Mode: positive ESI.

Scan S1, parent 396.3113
70.0655 223 <C4H8N+>
79.0545 111 <C6H7+>
81.0701 402 <C6H9+>
82.0654 123 <C5H8N+>
84.0447 172 <C4H6NO+>
95.0857 108 <C7H11+>
107.0857 142 <C8H11+>
109.1014 91 <C8H13+>
128.1071 311 <C7H14NO+>
150.1278 141 <C10H16N+>
180.1385 87 <C11H18NO+>
198.1491 611 <C11H20NO2+>
226.1806 470 <C13H24NO2+>
244.1910 999 <C13H26NO3+>
268.1910 284 <C15H26NO3+>
322.2743 157 <C20H36NO2+ (loss of C3H6O2)>
350.2699 202 <C21H36NO3+ (loss of C2H6O)>
396.3128 336 <precursor>
Annotation: Composition C23H42NO4+; not identified further. Observed at 575 s.

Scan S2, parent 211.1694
81.0338 145 <C5H5O+>
81.0701 243 <C6H9+>
83.0493 177 <C5H7O+>
83.0857 148 <C6H11+>
91.0543 148 <C7H7+>
93.0700 137 <C7H9+>
95.0856 382 <C7H11+>
107.0856 254 <C8H11+>
109.0649 145 <C7H9O+>
109.1013 999 <C8H13+>
119.0857 306
123.0805 142 <C8H11O+ (loss of C5H12O)>
133.1013 247 <C10H13+ (loss of C3H10O2)>
135.1169 822 <C10H15+ (loss of C3H8O2)>
137.0962 183 <C9H13O+ (loss of C4H10O)>
151.1119 135 <C10H15O+ (loss of C3H8O)>
175.1484 244 <C13H19+ (loss of 2 H2O)>
193.1589 177 <C13H21O+ (loss of H2O)>
Annotation: Composition C13H23O2+; not identified further. Observed at 578 s.

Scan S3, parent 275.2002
79.0545 127 <C6H7+>
81.0701 163 <C6H9+>
91.0543 248 <C7H7+>
93.0700 144 <C7H9+>
95.0856 115 <C7H11+>
105.0700 386 <C8H9+>
107.0856 123 <C8H11+>
117.0700 75 <C9H9+>
119.0857 279 <C9H11+>
121.1012 72 <C9H13+>
131.0856 123 <C10H11+>
133.1013 365 <C10H13+>
145.1013 129 <C11H13+>
147.1170 207 <C11H15+>
149.0964 70 <C10H13O+>
159.1172 90 <C12H15+>
257.1901 97 <C18H25O+ (loss of H2O)>
275.2005 999 <precursor>
Annotation: Composition C18H27O2+; not identified further. Class: Fatty Acyls. Observed at 579 s.

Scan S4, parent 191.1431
71.0495 133 <C4H7O+>
79.0545 121 <C6H7+>
81.0701 112 <C6H9+>
91.0543 113 <C7H7+>
95.0492 116 <C6H7O+ (loss of C7H12)>
95.0856 126 <C7H11+ (loss of C6H8O)>
105.0700 215 <C8H9+ (loss of C5H10O)>
107.0856 368 <C8H11+ (loss of C5H8O)>
109.0649 225 <C7H9O+ (loss of C6H10)>
109.1013 744 <C8H13+ (loss of C5H6O)>
121.1013 296 <C9H13+ (loss of C4H6O)>
123.0805 145 <C8H11O+ (loss of C5H8)>
131.0857 405 <C10H11+ (loss of C3H8O)>
133.1013 282 <C10H13+ (loss of C3H6O)>
135.0805 715 <C9H11O+ (loss of C4H8)>
149.0964 134 <C10H13O+ (loss of C3H6)>
173.1327 478 <C13H17+ (loss of H2O)>
191.1432 999 <precursor>
Annotation: Composition C13H19O+; not identified further. Observed at 581 s.
Structure candidates for C13H18O [M+H]+, most likely first: 4-(2,6,6-trimethylcyclohex-2-en-1-ylidene)but-3-en-2-one, CC(=O)C=C=C1C(C)=CCCC1(C)C, p=0.23 | 4-(6,6-dimethyl-2-bicyclo[3.1.1]hept-2-enyl)but-3-en-2-one, CC(=O)C=CC1=CCC2CC1C2(C)C, p=0.08 | none of these, p=0.69

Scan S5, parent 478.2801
79.0545 77 <C6H7+>
81.0701 191 <C6H9+>
83.0858 61 <C6H11+>
91.0544 36 <C7H7+>
93.0701 57 <C7H9+>
95.0491 37 <C6H7O+>
95.0857 49 <C7H11+>
97.1013 89 <C7H13+>
105.0701 45 <C8H9+>
107.0856 67 <C8H11+>
119.0857 42 <C9H11+>
121.1013 40 <C9H13+>
123.0805 66 <C8H11O+>
124.0395 848 <C6H6NO2+>
125.0963 74 <C8H13O+>
136.0617 38
291.1947 45 <C18H27O3+>
478.2798 999 <precursor>
Annotation: Best formula C26H39NO7 as [M+H]+; not identified further. Observed at 581 s.

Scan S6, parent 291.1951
79.0545 362 <C6H7+>
81.0701 578 <C6H9+>
91.0543 253 <C7H7+>
93.0700 313 <C7H9+>
95.0493 213 <C6H7O+>
95.0856 297 <C7H11+>
105.0700 245 <C8H9+>
107.0856 288 <C8H11+>
117.0699 221 <C9H9+>
119.0856 411 <C9H11+>
121.0649 187 <C8H9O+>
121.1013 196 <C9H13+>
131.0857 200 <C10H11+>
135.0805 308 <C9H11O+>
145.1013 230 <C11H13+>
147.0806 248 <C10H11O+>
273.1849 454 <C18H25O2+ (loss of H2O)>
291.1953 999 <precursor>
Annotation: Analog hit: FA 18:3;O2 | [M+H-H2O]+ | delta -2.0157 | -H2. 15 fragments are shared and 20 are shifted. Ion formula C18H27O3+. The formula is firmer than the structure. Observed at 582 s.

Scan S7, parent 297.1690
79.0545 410 <C6H7+>
81.0337 386 <C5H5O+>
81.0701 997 <C6H9+>
91.0543 308 <C7H7+>
93.0700 781 <C7H9+>
95.0492 321 <C6H7O+>
95.0856 566 <C7H11+>
107.0492 614 <C7H7O+>
107.0857 280 <C8H11+>
117.0699 252 <C9H9+>
123.0806 417 <C8H11O+>
135.1169 474 <C10H15+>
145.0649 349 <C10H9O+>
149.1328 379 <C11H17+>
159.1171 556 <C12H15+>
177.1276 562 <C12H17O+>
187.1119 509 <C13H15O+>
297.1682 999 <precursor>
Annotation: Composition C16H25O5+; not identified further. Observed at 583 s.

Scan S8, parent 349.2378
79.0545 491 <C6H7+>
81.0701 766 <C6H9+>
91.0543 502 <C7H7+>
93.0700 485 <C7H9+>
95.0856 447 <C7H11+>
105.0700 675 <C8H9+>
107.0856 477 <C8H11+>
119.0857 518 <C9H11+>
121.1011 263 <C9H13+>
131.0856 451 <C10H11+>
133.1013 600 <C10H13+>
145.1013 702 <C11H13+>
147.1170 368 <C11H15+>
159.1171 504 <C12H15+>
257.1901 512 <C18H25O+ (loss of C3H8O3)>
275.2004 633 <C18H27O2+ (loss of C3H6O2)>
331.1893 287
349.2385 999 <precursor>
Annotation: Composition C21H33O4+; not identified further. Observed at 585 s.

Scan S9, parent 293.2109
79.0545 295 <C6H7+>
81.0701 469 <C6H9+>
91.0543 252 <C7H7+>
93.0700 305 <C7H9+>
95.0492 177 <C6H7O+>
95.0856 276 <C7H11+>
105.0700 270 <C8H9+>
107.0856 386 <C8H11+>
109.1013 173 <C8H13+>
119.0856 241 <C9H11+>
121.1013 173 <C9H13+>
133.1013 244 <C10H13+>
145.1015 182 <C11H13+>
147.1170 188 <C11H15+>
149.0964 182 <C10H13O+>
159.1171 145 <C12H15+>
275.2005 999 <C18H27O2+ (loss of H2O)>
293.2106 366 <precursor>
Annotation: Composition C18H29O3+; not identified further. Class: Fatty Acyls. Observed at 587 s.

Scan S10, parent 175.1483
81.0701 72 <C6H9+ (loss of C7H10)>
83.0857 29
91.0543 79 <C7H7+ (loss of C6H12)>
93.0700 36 <C7H9+ (loss of C6H10)>
95.0856 60 <C7H11+ (loss of C6H8)>
105.0700 211 <C8H9+ (loss of C5H10)>
107.0856 51 <C8H11+ (loss of C5H8)>
119.0857 672 <C9H11+ (loss of C4H8)>
121.1012 24
131.0857 36 <C10H11+ (loss of C3H8)>
133.1013 774 <C10H13+ (loss of C3H6)>
145.1013 36 <C11H13+ (loss of C2H6)>
147.1170 105 <C11H15+ (loss of C2H4)>
160.1248 25
173.1326 24
175.1483 999 <precursor>
Annotation: Composition C13H19+; not identified further. Observed at 587 s.
Structure candidates for C13H20O [M+H-H2O]+, most likely first: 2,5,5-trimethyl-1,3,6,7-tetrahydronaphthalen-2-ol, CC1(O)CC=C2C(=CCCC2(C)C)C1, p=0.12 | CC1=CC2=CC(O)CC(C)(C)C2CC1 (in silico), p=0.03 | none of these, p=0.85

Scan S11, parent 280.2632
79.0545 83 <C6H7+>
81.0701 146 <C6H9+>
82.0653 73 <C5H8N+>
83.0857 60 <C6H11+>
91.0543 63 <C7H7+>
93.0701 68 <C7H9+>
94.0654 36 <C6H8N+>
95.0856 138 <C7H11+>
97.1012 33 <C7H13+>
100.0758 23 <C5H10NO+>
105.0701 39 <C8H9+>
107.0857 27 <C8H11+>
109.1013 47 <C8H13+>
119.0858 33 <C9H11+>
121.1012 34 <C9H13+>
250.2533 97 <C17H32N+ (loss of CH2O)>
262.2532 47 <C18H32N+ (loss of H2O)>
280.2634 999 <precursor>
Annotation: Composition C18H34NO+; not identified further. Observed at 587 s.

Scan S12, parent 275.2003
79.0544 132 <C6H7+>
81.0701 169 <C6H9+>
91.0544 265 <C7H7+>
93.0700 157 <C7H9+>
95.0856 129 <C7H11+>
105.0700 375 <C8H9+>
107.0856 125 <C8H11+>
117.0699 71 <C9H9+>
119.0857 263 <C9H11+>
121.1013 90 <C9H13+>
131.0856 131 <C10H11+>
133.1013 322 <C10H13+>
145.1012 137 <C11H13+>
147.1170 228 <C11H15+>
159.1170 100 <C12H15+>
161.1327 72 <C12H17+>
257.1900 113 <C18H25O+ (loss of H2O)>
275.2005 999 <precursor>
Annotation: Composition C18H27O2+; not identified further. Class: Fatty Acyls. Observed at 588 s.

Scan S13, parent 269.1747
79.0545 388 <C6H7+>
81.0701 999 <C6H9+>
83.0857 220 <C6H11+>
91.0544 237 <C7H7+>
93.0700 755 <C7H9+>
95.0856 246 <C7H11+>
97.0649 199 <C6H9O+>
107.0856 425 <C8H11+>
117.0700 131 <C9H9+>
121.1013 252 <C9H13+>
131.0857 149 <C10H11+>
133.1013 170 <C10H13+>
135.1170 170 <C10H15+>
149.1327 536 <C11H17+>
159.1171 328 <C12H15+>
177.1276 153 <C12H17O+ (loss of C3H8O3)>
195.1382 157 <C12H19O2+ (loss of C3H6O2)>
269.1748 657 <precursor>
Annotation: Composition C15H25O4+; not identified further. Observed at 588 s.

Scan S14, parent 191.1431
91.0543 44 <C7H7+>
93.0701 97 <C7H9+ (loss of C6H10O)>
105.0700 43 <C8H9+ (loss of C5H10O)>
107.0493 69 <C7H7O+ (loss of C6H12)>
107.0856 111 <C8H11+ (loss of C5H8O)>
109.1013 52 <C8H13+ (loss of C5H6O)>
121.0649 152 <C8H9O+ (loss of C5H10)>
121.1012 93 <C9H13+ (loss of C4H6O)>
131.0857 90 <C10H11+ (loss of C3H8O)>
133.1013 103 <C10H13+ (loss of C3H6O)>
135.0806 106 <C9H11O+ (loss of C4H8)>
145.1015 54 <C11H13+ (loss of C2H6O)>
147.1170 228 <C11H15+ (loss of C2H4O)>
149.0963 40 <C10H13O+ (loss of C3H6)>
149.1327 78 <C11H17+ (loss of C2H2O)>
173.0967 48
173.1327 136 <C13H17+ (loss of H2O)>
191.1433 999 <precursor>
Annotation: Composition C13H19O+; not identified further. Observed at 589 s.

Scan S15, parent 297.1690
79.0545 385 <C6H7+>
81.0337 486 <C5H5O+>
81.0701 828 <C6H9+>
93.0700 542 <C7H9+>
95.0493 246 <C6H7O+>
95.0856 490 <C7H11+>
107.0492 491 <C7H7O+>
107.0856 235 <C8H11+>
123.0805 390 <C8H11O+>
135.1169 389 <C10H15+>
149.1327 281 <C11H17+>
159.1171 492 <C12H15+>
177.1276 377 <C12H17O+>
187.1118 443 <C13H15O+>
194.0272 267
241.1441 276 <C13H21O4+ (loss of C3H4O)>
279.1590 242 <C16H23O4+ (loss of H2O)>
297.1684 999 <precursor>
Annotation: Composition C16H25O5+; not identified further. Observed at 592 s.

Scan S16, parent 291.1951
79.0545 276 <C6H7+>
81.0701 455 <C6H9+>
91.0543 213 <C7H7+>
93.0700 253 <C7H9+>
95.0856 211 <C7H11+>
105.0700 186 <C8H9+>
107.0492 174 <C7H7O+>
107.0857 192 <C8H11+>
109.0649 190 <C7H9O+>
117.0699 160 <C9H9+>
119.0857 359 <C9H11+>
131.0857 169 <C10H11+>
135.0806 254 <C9H11O+>
145.1013 186 <C11H13+>
147.0806 179 <C10H11O+>
149.0963 187 <C10H13O+>
273.1849 416 <C18H25O2+ (loss of H2O)>
291.1953 999 <precursor>
Annotation: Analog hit: 8-[3-oxo-2-[(E)-pent-2-enyl]cyclopenten-1-yl]octanoic acid | CCC=CCC1=C(CCCCCCCC(=O)O)CCC1=O | [M+H]+ | delta -2.0157 | -H2. 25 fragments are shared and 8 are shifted. Ion C18H27O3+, neutral C18H26O3. Most simply two fewer hydrogens (one more ring or double bond), position undetermined. The formula is firmer than the structure. Observed at 598 s.

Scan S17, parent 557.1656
109.0285 51 <C6H5O2+>
117.0336 99 <C8H5O+>
145.0285 456 <C9H5O2+>
149.0599 38
169.0498 149 <C8H9O4+>
177.0548 999 <C10H9O3+>
Annotation: Composition C28H29O12+; not identified further. Class: Cinnamic acids and derivatives. Observed at 601 s.

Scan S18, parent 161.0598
91.0543 57 <C7H7+ (loss of C3H2O2)>
105.0700 153 <C8H9+ (loss of C2O2)>
115.0544 569 <C9H7+ (loss of CH2O2)>
117.0700 339 <C9H9+ (loss of CO2)>
119.0857 46
133.0650 216 <C9H9O+ (loss of CO)>
133.1013 43
143.0494 999 <C10H7O+ (loss of H2O)>
161.0600 641 <precursor>
Annotation: Composition C10H9O2+; not identified further. Observed at 603 s.

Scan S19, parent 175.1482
79.0546 20
81.0701 55 <C6H9+ (loss of C7H10)>
83.0857 24
91.0543 98 <C7H7+ (loss of C6H12)>
93.0699 27 <C7H9+ (loss of C6H10)>
95.0856 46 <C7H11+ (loss of C6H8)>
105.0700 176 <C8H9+ (loss of C5H10)>
107.0857 36 <C8H11+ (loss of C5H8)>
119.0857 617 <C9H11+ (loss of C4H8)>
129.0699 36
131.0857 34 <C10H11+ (loss of C3H8)>
133.1013 571 <C10H13+ (loss of C3H6)>
145.1012 36 <C11H13+ (loss of C2H6)>
147.0807 23
147.1169 131 <C11H15+ (loss of C2H4)>
157.1014 50
160.1251 30
175.1483 999 <precursor>
Annotation: Composition C13H19+; not identified further. Observed at 605 s.
Structure candidates for C13H20O [M+H-H2O]+, most likely first: 2,5,5-trimethyl-1,3,6,7-tetrahydronaphthalen-2-ol, CC1(O)CC=C2C(=CCCC2(C)C)C1, p=0.12 | CC1=CC2=CC(O)CC(C)(C)C2CC1 (in silico), p=0.03 | none of these, p=0.85

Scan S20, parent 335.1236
97.0650 189 <C6H9O+>
122.0600 87 <C7H8NO+>
140.0707 88 <C7H10NO2+>
150.0552 999 <C8H8NO2+>
166.0502 320 <C8H8NO3+>
174.1280 108 <C12H16N+>
176.0347 96 <C9H6NO3+>
200.1075 91 <C13H14NO+>
202.1229 140 <C13H16NO+>
218.1180 450 <C13H16NO2+>
228.1023 265 <C14H14NO2+>
246.1128 374 <C14H16NO3+ (loss of C2H3NO3)>
271.1071 82 <C15H15N2O3+ (loss of CH2O2 + H2O)>
287.1022 115 <C15H15N2O4+ (loss of CH4O2)>
289.1181 151 <C15H17N2O4+ (loss of CH2O2)>
299.1019 91 <C16H15N2O4+ (loss of 2 H2O)>
317.1136 356 <C16H17N2O5+ (loss of H2O)>
335.1240 221 <precursor>
Annotation: Composition C16H19N2O6+; not identified further. Observed at 606 s.

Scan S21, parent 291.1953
79.0545 294 <C6H7+>
81.0701 528 <C6H9+>
91.0543 217 <C7H7+>
93.0700 206 <C7H9+>
95.0494 196 <C6H7O+>
95.0856 134 <C7H11+>
105.0701 195 <C8H9+>
107.0856 165 <C8H11+>
117.0699 149 <C9H9+>
119.0857 315 <C9H11+>
121.0650 152 <C8H9O+>
123.0806 177 <C8H11O+>
131.0856 161 <C10H11+>
145.1013 185 <C11H13+>
147.0807 205
163.1122 150 <C11H15O+>
273.1848 390 <C18H25O2+ (loss of H2O)>
291.1955 999 <precursor>
Annotation: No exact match. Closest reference: 7-Keto-dehydroepiandrosterone, CC12CCC3C(C(=O)C=C4CC(O)CCC43C)C1CCC2=O ([M+H]+ 303.1955), shifted by -12.0000 (-C). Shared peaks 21, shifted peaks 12. So [M+H]+ of C18H26O3. The formula is firmer than the structure. Observed at 607 s.

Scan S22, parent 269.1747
79.0545 398 <C6H7+>
81.0701 999 <C6H9+>
83.0857 205 <C6H11+>
91.0543 227 <C7H7+>
93.0700 789 <C7H9+>
95.0856 280 <C7H11+>
97.0649 172 <C6H9O+>
107.0856 426 <C8H11+>
117.0700 137 <C9H9+>
121.1013 250 <C9H13+>
131.0857 158 <C10H11+>
133.1013 173 <C10H13+>
135.1169 139 <C10H15+>
149.1327 561 <C11H17+>
159.1171 340 <C12H15+>
177.1275 142 <C12H17O+ (loss of C3H8O3)>
195.1380 156 <C12H19O2+ (loss of C3H6O2)>
269.1746 616 <precursor>
Annotation: Composition C15H25O4+; not identified further. Observed at 608 s.

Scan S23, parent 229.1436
71.0495 35
81.0701 135 <C6H9+>
83.0494 30
83.0857 74 <C6H11+>
85.0649 39
91.0544 65 <C7H7+>
93.0700 50 <C7H9+>
95.0857 75 <C7H11+>
107.0857 35
109.1013 999 <C8H13+>
111.0805 44 <C7H11O+>
119.0857 97 <C9H11+>
137.0964 46 <C9H13O+ (loss of C3H8O3)>
147.1171 37
155.1067 79 <C9H15O2+ (loss of C3H6O2)>
173.1176 257 <C9H17O3+ (loss of C3H4O)>
211.1693 42
229.1430 333 <precursor>
Annotation: Likely formula C12H20O4 ([M+H]+, ion C12H21O4+). Observed at 609 s.

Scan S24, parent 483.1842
79.0543 28
81.0702 39 <C6H9+>
91.0541 26
93.0702 43 <C7H9+>
107.0852 33 <C8H11+>
203.0519 28
235.1312 113 <C12H20NaO3+>
243.0480 121 <C8H12NaO7+>
245.0634 98 <C8H14NaO7+>
271.0413 34
287.0373 786 <C9H12NaO9+>
289.0529 604 <C9H14NaO9+>
339.1416 45 <C15H24NaO7+>
397.1814 25
423.1608 36
439.1920 216
483.1814 999 <precursor>
Annotation: Likely formula C21H32O11 ([M+Na]+, ion C21H32NaO11+). Observed at 611 s.

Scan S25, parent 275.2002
79.0545 102 <C6H7+>
81.0701 130 <C6H9+>
91.0543 231 <C7H7+>
93.0700 97 <C7H9+>
95.0856 96 <C7H11+>
105.0700 391 <C8H9+>
107.0856 98 <C8H11+>
117.0699 68 <C9H9+>
119.0857 276 <C9H11+>
121.1014 55 <C9H13+>
131.0857 96 <C10H11+>
133.1013 303 <C10H13+>
145.1014 152 <C11H13+>
147.1170 282 <C11H15+>
159.1171 123 <C12H15+>
161.1329 59 <C12H17+>
257.1904 99 <C18H25O+ (loss of H2O)>
275.2005 999 <precursor>
Annotation: Composition C18H27O2+; not identified further. Class: Fatty Acyls. Observed at 613 s.

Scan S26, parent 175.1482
81.0701 45 <C6H9+ (loss of C7H10)>
83.0857 38 <C6H11+ (loss of C7H8)>
91.0543 88 <C7H7+ (loss of C6H12)>
93.0701 23
95.0857 35 <C7H11+ (loss of C6H8)>
105.0700 154 <C8H9+ (loss of C5H10)>
107.0856 34 <C8H11+ (loss of C5H8)>
117.0701 20
119.0857 677 <C9H11+ (loss of C4H8)>
131.0858 38 <C10H11+ (loss of C3H8)>
133.1013 579 <C10H13+ (loss of C3H6)>
145.1014 33 <C11H13+ (loss of C2H6)>
147.0443 20
147.1170 94 <C11H15+ (loss of C2H4)>
160.1251 26
173.1327 21
175.1484 999 <precursor>
Annotation: Composition C13H19+; not identified further. Observed at 613 s.
Structure candidates for C13H20O [M+H-H2O]+, most likely first: 2,5,5-trimethyl-1,3,6,7-tetrahydronaphthalen-2-ol, CC1(O)CC=C2C(=CCCC2(C)C)C1, p=0.12 | CC1=CC2=CC(O)CC(C)(C)C2CC1 (in silico), p=0.03 | none of these, p=0.85

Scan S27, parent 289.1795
79.0545 100 <C6H7+>
81.0701 145 <C6H9+>
83.0857 198 <C6H11+>
91.0543 186 <C7H7+>
93.0700 223 <C7H9+>
95.0856 93 <C7H11+>
105.0700 172 <C8H9+>
107.0856 137 <C8H11+>
119.0857 178 <C9H11+>
121.0649 241 <C8H9O+>
131.0858 104 <C10H11+>
133.1013 101 <C10H13+>
135.0805 233 <C9H11O+>
159.0807 150 <C11H11O+>
231.1382 346 <C15H19O2+ (loss of C3H6O)>
247.1693 152 <C16H23O2+ (loss of C2H2O)>
271.1696 125 <C18H23O2+ (loss of H2O)>
289.1800 999 <precursor>
Annotation: Composition C18H25O3+; not identified further. Observed at 613 s.

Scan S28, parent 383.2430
79.0545 282 <C6H7+>
81.0701 503 <C6H9+>
85.0650 300 <C5H9O+>
91.0544 239 <C7H7+>
93.0700 315 <C7H9+>
95.0492 653 <C6H7O+>
95.0856 198 <C7H11+>
105.0700 226 <C8H9+>
107.0856 244 <C8H11+>
109.0649 749 <C7H9O+>
113.0598 999 <C6H9O2+>
131.0856 197 <C10H11+>
135.0805 587 <C9H11O+>
163.0394 202 <C9H7O3+>
217.1595 215 <C15H21O+>
273.1849 474 <C18H25O2+>
291.1953 862 <C18H27O3+ (loss of C3H8O3)>
365.2333 259 <C21H33O5+ (loss of H2O)>
Annotation: Composition C21H35O6+; not identified further. Observed at 614 s.

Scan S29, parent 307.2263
79.0545 173 <C6H7+>
81.0701 245 <C6H9+>
91.0543 241 <C7H7+>
93.0700 272 <C7H9+>
95.0856 184 <C7H11+>
105.0700 288 <C8H9+>
107.0857 180 <C8H11+>
109.0649 168 <C7H9O+>
119.0857 293 <C9H11+>
121.0650 124 <C8H9O+>
121.1013 122 <C9H13+>
131.0856 133 <C10H11+>
133.1013 199 <C10H13+>
147.1170 151 <C11H15+>
151.1119 220 <C10H15O+>
257.1901 127 <C18H25O+ (loss of CH6O2)>
275.2004 467 <C18H27O2+ (loss of CH4O)>
307.2261 999 <precursor>
Annotation: Composition C19H31O3+; not identified further. Observed at 616 s.

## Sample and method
Species named by the depositors: Solanum lycopersicum
MS platform: Q Exactive
Extract: methanol-water (1:1)
Method: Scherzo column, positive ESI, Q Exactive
Material: soil
Study: Tomato Endophyte Positive Mode
Keywords: Tomato, Endophyte
Repository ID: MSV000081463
